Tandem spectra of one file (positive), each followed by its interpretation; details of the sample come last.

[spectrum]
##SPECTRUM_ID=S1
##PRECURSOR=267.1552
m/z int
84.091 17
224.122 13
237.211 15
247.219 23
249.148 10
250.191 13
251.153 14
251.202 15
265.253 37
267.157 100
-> Unknown. Retention time: 465 s.

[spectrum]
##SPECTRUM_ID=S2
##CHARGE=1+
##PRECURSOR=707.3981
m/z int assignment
99.067 12
101.094 25
108.088 18
115.079 22
117.090 37
166.103 11
175.134 40 C7H16FN4+
204.143 13
215.161 14
233.175 18
250.190 12 C14H24N3O+
291.204 13
337.099 18
349.263 12
365.046 11
365.125 32
365.210 11
413.296 13
425.277 11
505.142 11
505.268 14
520.298 11
600.409 11
704.478 18
705.349 13
705.410 16
705.481 22
707.404 100 C41H49F2N8O+ (precursor)
-> Level 4: C41H48F2N8O | [M+H]+. Retention time: 500 s.

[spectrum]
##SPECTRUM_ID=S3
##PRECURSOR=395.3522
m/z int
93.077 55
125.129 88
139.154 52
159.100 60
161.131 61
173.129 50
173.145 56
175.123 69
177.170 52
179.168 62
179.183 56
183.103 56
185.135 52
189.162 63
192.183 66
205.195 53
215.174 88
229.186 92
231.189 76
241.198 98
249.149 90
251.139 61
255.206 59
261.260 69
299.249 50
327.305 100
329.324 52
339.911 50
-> Not annotated. Retention time: 471 s.

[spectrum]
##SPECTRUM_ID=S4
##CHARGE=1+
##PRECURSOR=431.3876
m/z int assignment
96.087 6
121.064 9 C8H9O+
131.081 6
147.115 6 C11H15+
149.092 7
159.116 9 C12H15+
161.127 6
177.128 7 C12H17O+
178.947 7
201.146 6
217.159 6 C15H21O+
233.183 6
267.208 6
283.238 6
285.206 7
291.219 7
299.227 6
341.284 7
369.339 7
395.260 7
395.339 13
395.366 16 C29H47+ (2 H2O lost)
396.364 16
413.378 100 C29H49O+ (H2O lost)
414.251 6
414.376 36
415.355 7 C28H47O2+ (CH4 lost)
431.385 22
-> Composition C29H51O2+; not identified further. Retention time: 472 s.

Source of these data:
Source given for the study: environmental samples
Instrument: maXis
Sample metadata: treatment: cadaver decomposition; setting: temperate forest facility; method: reverse phase C18, positive ESI, maXis II; material: soil swab near human cadaver
Dataset: Postmortem interval prediction using metabolomics - Soil samples during body decomposition
